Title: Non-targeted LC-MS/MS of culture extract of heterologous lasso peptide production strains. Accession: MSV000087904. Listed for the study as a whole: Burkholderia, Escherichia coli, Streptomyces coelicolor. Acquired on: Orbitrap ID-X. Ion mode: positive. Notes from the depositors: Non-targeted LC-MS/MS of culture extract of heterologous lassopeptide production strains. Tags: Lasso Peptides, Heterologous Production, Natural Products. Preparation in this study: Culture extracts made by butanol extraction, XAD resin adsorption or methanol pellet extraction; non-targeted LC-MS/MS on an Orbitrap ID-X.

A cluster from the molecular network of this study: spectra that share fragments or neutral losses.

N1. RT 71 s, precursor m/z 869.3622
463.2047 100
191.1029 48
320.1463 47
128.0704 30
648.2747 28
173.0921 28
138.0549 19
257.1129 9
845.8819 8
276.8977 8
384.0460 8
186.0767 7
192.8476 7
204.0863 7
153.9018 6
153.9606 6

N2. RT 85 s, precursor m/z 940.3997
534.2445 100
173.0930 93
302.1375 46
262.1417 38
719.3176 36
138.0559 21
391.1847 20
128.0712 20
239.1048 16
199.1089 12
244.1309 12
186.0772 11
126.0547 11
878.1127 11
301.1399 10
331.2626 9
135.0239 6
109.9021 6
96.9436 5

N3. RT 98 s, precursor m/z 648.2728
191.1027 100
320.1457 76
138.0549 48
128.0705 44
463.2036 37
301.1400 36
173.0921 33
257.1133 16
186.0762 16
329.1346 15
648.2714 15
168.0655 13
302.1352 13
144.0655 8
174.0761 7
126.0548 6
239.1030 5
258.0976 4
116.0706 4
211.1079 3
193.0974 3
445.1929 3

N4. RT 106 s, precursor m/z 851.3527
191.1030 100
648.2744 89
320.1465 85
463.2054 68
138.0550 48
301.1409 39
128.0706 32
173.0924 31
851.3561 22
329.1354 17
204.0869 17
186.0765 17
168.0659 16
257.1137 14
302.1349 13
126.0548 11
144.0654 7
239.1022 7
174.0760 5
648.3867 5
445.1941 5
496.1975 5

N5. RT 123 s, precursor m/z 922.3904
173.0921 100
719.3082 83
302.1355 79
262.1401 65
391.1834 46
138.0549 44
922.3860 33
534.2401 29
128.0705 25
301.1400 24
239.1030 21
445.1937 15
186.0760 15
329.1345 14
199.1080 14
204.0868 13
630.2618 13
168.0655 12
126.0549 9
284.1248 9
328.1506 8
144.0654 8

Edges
N5 - N4: 71.0377 (+C3H5NO)
N2 - N5: 18.0093 (+H2O)
N4 - N3: 203.0800 (+C8H13NO5)
N1 - N4: 18.0095 (+H2O)

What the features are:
N5: Level 3: C37H59N7O20 | [M+H]+ | (NAG)(anNAM)-AemA or isomer | CC(=O)NC1C(OC2C3COC(O3)C(NC(C)=O)C2OC(C)C(=O)NC(C)C(=O)NC(CCC(=O)NC(CCCC(N)C(=O)O)C(=O)NC(C)C(=O)O)C(=O)O)OC(CO)C(O)C1O. Belongs to Carboxylic acids and derivatives.
N4: Likely formula C34H54N6O19 ([M+H]+, ion C34H55N6O19+). Class: Carboxylic acids and derivatives.
N2: C37H61N7O21, [M+H]+: (NAG)(NAM)-AemA or an isomer (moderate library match). CC(=O)NC1C(OC2C(CO)OC(O)C(NC(C)=O)C2OC(C)C(=O)NC(C)C(=O)NC(CCC(=O)NC(CCCC(N)C(=O)O)C(=O)NC(C)C(=O)O)C(=O)O)OC(CO)C(O)C1O. Class: Carboxylic acids and derivatives.
N3: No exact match. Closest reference: (NAG)(anNAM)-Aem, CC(=O)NC1C(OC2C3COC(O3)C(NC(C)=O)C2OC(C)C(=O)NC(C)C(=O)NC(CCC(=O)NC(CCCC(N)C(=O)O)C(=O)O)C(=O)O)OC(CO)C(O)C1O ([M+H]+ 851.3516), shifted by -203.0794 (-C8H13NO5). That gives C26H41N5O14 ([M+H]+). The formula is firmer than the structure.
N1: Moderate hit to (NAG)(NAM)-Aem, CC(=O)NC1C(OC2C(CO)OC(O)C(NC(C)=O)C2OC(C)C(=O)NC(C)C(=O)NC(CCC(=O)NC(CCCC(N)C(=O)O)C(=O)O)C(=O)O)OC(CO)C(O)C1O; C34H56N6O20 as [M+H]+. The formula is firmer than the structure.
